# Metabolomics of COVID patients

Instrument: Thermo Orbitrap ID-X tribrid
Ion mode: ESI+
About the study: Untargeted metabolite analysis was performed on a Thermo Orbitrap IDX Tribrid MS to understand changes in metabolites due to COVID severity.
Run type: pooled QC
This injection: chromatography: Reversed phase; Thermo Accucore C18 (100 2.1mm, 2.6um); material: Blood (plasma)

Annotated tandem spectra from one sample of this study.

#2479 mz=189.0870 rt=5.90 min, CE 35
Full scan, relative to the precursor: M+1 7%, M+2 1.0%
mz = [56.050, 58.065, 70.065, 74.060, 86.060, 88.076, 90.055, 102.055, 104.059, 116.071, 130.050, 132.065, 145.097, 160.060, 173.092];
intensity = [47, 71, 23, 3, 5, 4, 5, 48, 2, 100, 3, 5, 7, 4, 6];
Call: The ion is C7H13N2O4+. Likely class: Carboxylic acids and derivatives.
Peak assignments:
- 145.097 C6H13N2O2+ loss of CO2
- 132.065 C5H10NO3+ loss of C2H3NO
- 116.071 C5H10NO2+ loss of C2H3NO2
- 102.055 C4H8NO2+ loss of C3H5NO2
- 90.055 C3H8NO2+ loss of C4H5NO2
- 88.076 C4H10NO+ loss of C3H3NO3
- 86.060 C4H8NO+ loss of C3H5NO3
- 70.065 C4H8N+ loss of C3H5NO4
- 58.065 C3H8N+ loss of C4H5NO4
- 56.050 C3H6N+ loss of C4H7NO4

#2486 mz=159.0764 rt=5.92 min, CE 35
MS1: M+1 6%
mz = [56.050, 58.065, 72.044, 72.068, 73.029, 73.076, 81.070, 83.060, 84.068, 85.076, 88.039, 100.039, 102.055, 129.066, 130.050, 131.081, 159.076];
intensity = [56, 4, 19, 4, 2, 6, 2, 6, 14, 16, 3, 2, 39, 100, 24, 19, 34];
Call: The ion is C6H11N2O3+.
Ranked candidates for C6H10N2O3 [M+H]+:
- 0.14 2-(2-oxopiperazin-1-yl)acetic acid, O=C(O)CN1CCNCC1=O
- 0.86 none of these
Peak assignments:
- 159.076 C6H11N2O3+ precursor
- 131.081 C5H11N2O2+ loss of CO
- 130.050 C5H8NO3+ loss of CH3N
- 129.066 C5H9N2O2+ loss of CH2O
- 102.055 C4H8NO2+ loss of C2H3NO
- 85.076 C4H9N2+ loss of C2H2O3
- 83.060 C4H7N2+ loss of C2H4O3
- 73.076 C3H9N2+ loss of C3H2O3
- 72.044 C3H6NO+ loss of C3H5NO2
- 56.050 C3H6N+ loss of C3H5NO3

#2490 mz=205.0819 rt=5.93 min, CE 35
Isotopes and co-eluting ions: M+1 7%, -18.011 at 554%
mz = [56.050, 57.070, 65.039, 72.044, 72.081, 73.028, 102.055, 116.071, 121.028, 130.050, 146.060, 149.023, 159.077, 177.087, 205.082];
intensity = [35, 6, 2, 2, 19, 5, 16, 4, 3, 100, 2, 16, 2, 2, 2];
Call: Likely formula C7H12N2O5 ([M+H]+, ion C7H13N2O5+). Likely class: Carboxylic acids and derivatives.
Ranked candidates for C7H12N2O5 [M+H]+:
- 0.18 O=CN(CCNCC(=O)O)CC(=O)O (in silico)
- 0.04 glycyl-glutamate, NCC(=O)NC(CCC(=O)O)C(=O)O
- 0.78 none of these
Peak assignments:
- 205.082 C7H13N2O5+ precursor
- 130.050 C5H8NO3+ loss of C2H5NO2
- 102.055 C4H8NO2+ loss of C3H5NO3
- 73.028 C3H5O2+ loss of C4H8N2O3
- 72.081 C4H10N+ loss of C3H3NO5
- 57.070 C4H9+ loss of C3H4N2O5
- 56.050 C3H6N+ loss of C4H7NO5

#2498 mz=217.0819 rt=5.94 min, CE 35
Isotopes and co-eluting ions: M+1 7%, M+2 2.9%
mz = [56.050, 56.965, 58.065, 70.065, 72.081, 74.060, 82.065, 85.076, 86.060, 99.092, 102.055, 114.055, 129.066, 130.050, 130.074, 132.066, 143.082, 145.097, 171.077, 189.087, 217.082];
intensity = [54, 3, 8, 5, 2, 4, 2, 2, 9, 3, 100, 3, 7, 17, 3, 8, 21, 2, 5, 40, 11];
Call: Likely formula C8H12N2O5 ([M+H]+, ion C8H13N2O5+).
Ranked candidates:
- 0.29 2-[4-(carboxymethyl)-3-oxopiperazin-1-yl]acetic acid, O=C(O)CN1CCN(CC(=O)O)C(=O)C1 as [M+H]+
- 0.18 Ethylenediaminetriacetic acid, O=C(O)CNCCN(CC(=O)O)CC(=O)O as [M+H-H2O]+
- 0.53 none of these
Peak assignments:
- 217.082 C8H13N2O5+ precursor
- 189.087 C7H13N2O4+ loss of CO
- 171.077 C7H11N2O3+ loss of CH2O2
- 143.082 C6H11N2O2+ loss of C2H2O3
- 132.066 C5H10NO3+ loss of C3H3NO2
- 130.050 C5H8NO3+ loss of C3H5NO2
- 129.066 C5H9N2O2+ loss of C3H4O3
- 102.055 C4H8NO2+ loss of C4H5NO3
- 86.060 C4H8NO+ loss of C4H5NO4
- 74.060 C3H8NO+ loss of C5H5NO4
- 70.065 C4H8N+ loss of C4H5NO5
- 58.065 C3H8N+ loss of C5H5NO5
- 56.050 C3H6N+ loss of C5H7NO5

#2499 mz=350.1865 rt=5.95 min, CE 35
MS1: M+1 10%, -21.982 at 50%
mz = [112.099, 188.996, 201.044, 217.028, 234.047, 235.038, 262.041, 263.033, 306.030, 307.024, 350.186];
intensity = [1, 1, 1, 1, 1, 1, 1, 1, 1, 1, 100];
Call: Unknown.

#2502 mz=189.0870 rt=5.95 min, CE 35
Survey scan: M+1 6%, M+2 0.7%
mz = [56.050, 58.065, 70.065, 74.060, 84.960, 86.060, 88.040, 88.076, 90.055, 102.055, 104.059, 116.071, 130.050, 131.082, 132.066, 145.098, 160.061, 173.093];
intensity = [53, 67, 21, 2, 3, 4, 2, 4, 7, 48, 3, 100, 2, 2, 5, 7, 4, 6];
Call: The ion is C7H13N2O4+. Likely class: Carboxylic acids and derivatives.
Peak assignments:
- 145.098 C6H13N2O2+ loss of CO2
- 132.066 C5H10NO3+ loss of C2H3NO
- 116.071 C5H10NO2+ loss of C2H3NO2
- 102.055 C4H8NO2+ loss of C3H5NO2
- 90.055 C3H8NO2+ loss of C4H5NO2
- 88.076 C4H10NO+ loss of C3H3NO3
- 70.065 C4H8N+ loss of C3H5NO4
- 58.065 C3H8N+ loss of C4H5NO4
- 56.050 C3H6N+ loss of C4H7NO4

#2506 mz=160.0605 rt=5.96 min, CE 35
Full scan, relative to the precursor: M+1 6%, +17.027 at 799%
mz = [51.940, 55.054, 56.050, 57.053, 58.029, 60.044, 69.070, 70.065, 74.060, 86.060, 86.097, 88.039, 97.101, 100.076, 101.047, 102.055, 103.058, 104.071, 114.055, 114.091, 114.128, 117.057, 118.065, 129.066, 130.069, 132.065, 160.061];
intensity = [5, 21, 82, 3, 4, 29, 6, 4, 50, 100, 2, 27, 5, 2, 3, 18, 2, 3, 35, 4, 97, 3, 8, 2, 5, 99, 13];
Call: The ion is C6H10NO4+. May be an in-source fragment.
Peak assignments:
- 160.061 C6H10NO4+ precursor
- 132.065 C5H10NO3+ loss of CO
- 114.055 C5H8NO2+ loss of CH2O2
- 102.055 C4H8NO2+ loss of C2H2O2
- 88.039 C3H6NO2+ loss of C3H4O2
- 86.060 C4H8NO+ loss of C2H2O3
- 74.060 C3H8NO+ loss of C3H2O3
- 69.070 C5H9+ loss of CHNO4
- 60.044 C2H6NO+ loss of C4H4O3
- 56.050 C3H6N+ loss of C3H4O4
- 55.054 C4H7+ loss of C2H3NO4

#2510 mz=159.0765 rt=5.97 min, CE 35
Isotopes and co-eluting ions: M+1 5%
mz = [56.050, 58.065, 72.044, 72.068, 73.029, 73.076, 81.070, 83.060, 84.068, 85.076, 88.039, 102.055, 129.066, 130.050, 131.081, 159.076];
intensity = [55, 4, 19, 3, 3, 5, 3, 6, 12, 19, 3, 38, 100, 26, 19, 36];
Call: The ion is C6H11N2O3+. Likely class: Carboxylic acids and derivatives.
Ranked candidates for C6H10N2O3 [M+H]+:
- 0.14 2-(2-oxopiperazin-1-yl)acetic acid, O=C(O)CN1CCNCC1=O
- 0.86 none of these
Peak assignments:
- 159.076 C6H11N2O3+ precursor
- 131.081 C5H11N2O2+ loss of CO
- 130.050 C5H8NO3+ loss of CH3N
- 129.066 C5H9N2O2+ loss of CH2O
- 102.055 C4H8NO2+ loss of C2H3NO
- 85.076 C4H9N2+ loss of C2H2O3
- 83.060 C4H7N2+ loss of C2H4O3
- 73.076 C3H9N2+ loss of C3H2O3
- 72.044 C3H6NO+ loss of C3H5NO2
- 58.065 C3H8N+ loss of C3H3NO3
- 56.050 C3H6N+ loss of C3H5NO3
